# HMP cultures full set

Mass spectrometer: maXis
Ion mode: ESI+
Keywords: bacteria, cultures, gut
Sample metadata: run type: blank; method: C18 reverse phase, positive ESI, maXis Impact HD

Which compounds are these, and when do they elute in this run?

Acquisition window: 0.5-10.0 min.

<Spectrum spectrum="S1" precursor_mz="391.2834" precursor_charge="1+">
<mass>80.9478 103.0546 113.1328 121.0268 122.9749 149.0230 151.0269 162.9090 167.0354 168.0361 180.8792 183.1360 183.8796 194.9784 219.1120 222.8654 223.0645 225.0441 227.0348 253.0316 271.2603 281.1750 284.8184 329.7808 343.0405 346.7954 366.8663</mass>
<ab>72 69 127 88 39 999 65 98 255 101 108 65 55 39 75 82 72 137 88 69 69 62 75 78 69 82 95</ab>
<assignment>"" "C8H7+" "C8H17+" "" "" "C8H5O3+" "" "" "" "" "" "C11H19O2+" "" "" "" "" "" "" "" "" "C17H35O2+" "C16H25O4+" "" "" "" "" ""</assignment>
</Spectrum>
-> Likely formula C24H38O4 ([M+H]+, ion C24H39O4+). Likely class: Benzene and substituted derivatives. Estimated probability 0.91. Retention 7.6 min.
Chance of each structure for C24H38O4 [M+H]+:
  2-hexadecoxycarbonylbenzoic acid, CCCCCCCCCCCCCCCCOC(=O)c1ccccc1C(=O)O 8%
  Dioctyl Phthalate, CCCCCCCCOC(=O)c1ccccc1C(=O)OCCCCCCCC 4%
  something else 88%

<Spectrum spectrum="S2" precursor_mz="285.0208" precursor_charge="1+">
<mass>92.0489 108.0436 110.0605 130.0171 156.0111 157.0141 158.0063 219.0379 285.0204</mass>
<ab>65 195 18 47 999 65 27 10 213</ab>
<assignment>"C6H6N+" "C6H6NO+" "C6H8NO+" "C4H5ClN3+" "C6H6NO2S+" "" "" "" "precursor"</assignment>
</Spectrum>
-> Sulfachloropyridazine, C10H9ClN4O2S, [M+H]+, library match (level 2). SMILES Nc1ccc(S(=O)(=O)Nc2ccc(Cl)nn2)cc1 Alternative with the same formula: Sulfaclozine (Nc1ccc(S(=O)(=O)Nc2cncc(Cl)n2)cc1). Compound class: Benzenoids / Benzene and substituted derivatives. Retention 2.5 min.

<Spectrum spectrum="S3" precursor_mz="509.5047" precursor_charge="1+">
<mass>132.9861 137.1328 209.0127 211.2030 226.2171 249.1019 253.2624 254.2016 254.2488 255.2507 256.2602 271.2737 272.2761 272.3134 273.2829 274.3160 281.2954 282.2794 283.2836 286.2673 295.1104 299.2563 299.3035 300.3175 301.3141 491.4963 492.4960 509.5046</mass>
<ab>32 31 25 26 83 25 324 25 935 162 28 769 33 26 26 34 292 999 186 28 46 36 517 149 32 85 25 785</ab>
<assignment>"" "" "" "" "C14H28NO+" "" "C16H33N2+" "" "C16H32NO+" "" "" "C16H35N2O+" "" "" "" "" "C18H37N2+" "C18H36NO+" "" "" "" "" "C18H39N2O+" "" "" "" "" "precursor"</assignment>
</Spectrum>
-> Likely formula C32H64N2O2 ([M+H]+, ion C32H65N2O2+). Likely class: Fatty Acyls. Estimated probability 0.92. Retention 9.3 min.
Chance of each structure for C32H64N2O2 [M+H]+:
  N-[2-(tetradecanoylamino)ethyl]hexadecanamide, CCCCCCCCCCCCCCCC(=O)NCCNC(=O)CCCCCCCCCCCCC 50%
  something else 50%

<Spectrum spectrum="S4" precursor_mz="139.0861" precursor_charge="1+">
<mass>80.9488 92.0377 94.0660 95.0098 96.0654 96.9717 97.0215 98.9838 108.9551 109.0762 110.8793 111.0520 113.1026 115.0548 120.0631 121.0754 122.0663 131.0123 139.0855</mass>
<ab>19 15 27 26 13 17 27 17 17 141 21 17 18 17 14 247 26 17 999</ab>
<assignment>"" "" "C6H8N+ loss of CH3NO" "" "" "" "" "" "" "C6H9N2+ loss of CH2O" "" "" "" "" "" "C7H9N2+ loss of H2O" "" "" "precursor"</assignment>
</Spectrum>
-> Likely formula C7H10N2O ([M+H]+, ion C7H11N2O+). Estimated probability 0.91. Retention 2.8 min.
Chance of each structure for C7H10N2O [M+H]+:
  3-(2-methyl-1H-imidazol-5-yl)prop-2-en-1-ol, Cc1ncc(C=CCO)[nH]1 16%
  CCc1cncc(CO)n1 (in silico) 10%
  2-(3-amino-2-pyridinyl)ethanol, Nc1cccnc1CCO 3%
  something else 71%

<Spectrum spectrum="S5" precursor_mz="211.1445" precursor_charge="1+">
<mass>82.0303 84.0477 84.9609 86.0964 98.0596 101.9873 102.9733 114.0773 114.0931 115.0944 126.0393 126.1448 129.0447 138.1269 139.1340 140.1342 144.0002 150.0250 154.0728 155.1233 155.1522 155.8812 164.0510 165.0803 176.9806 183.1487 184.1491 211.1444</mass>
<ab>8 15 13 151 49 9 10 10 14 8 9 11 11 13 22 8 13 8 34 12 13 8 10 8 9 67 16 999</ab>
<assignment>"" "" "" "C5H12N+" "C5H8NO+" "" "" "" "" "" "" "" "" "C9H16N+ loss of C2H3NO2" "" "" "" "" "C7H10N2O2+•" "" "" "" "" "" "" "C10H19N2O+ loss of CO" "" "precursor"</assignment>
</Spectrum>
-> Composition C11H19N2O2+; not identified further. Likely class: Carboxylic acids and derivatives. Estimated probability 0.98. Retention 3.6 min.
Chance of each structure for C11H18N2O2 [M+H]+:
  Cyclo(proline-leucine), CC(C)CC1NC(=O)C2CCCN2C1=O 8%
  CCCCC1NC(=O)C2CCCN2C1=O 3%
  something else 89%

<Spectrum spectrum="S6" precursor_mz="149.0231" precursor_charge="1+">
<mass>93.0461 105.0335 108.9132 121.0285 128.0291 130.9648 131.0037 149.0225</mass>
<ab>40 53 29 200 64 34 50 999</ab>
<assignment>"" "C7H5O+ loss of CO2" "" "C7H5O2+ loss of CO" "" "" "" "precursor"</assignment>
</Spectrum>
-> Composition C8H5O3+; not identified further. Estimated probability 0.95. Retention 5.0 min.
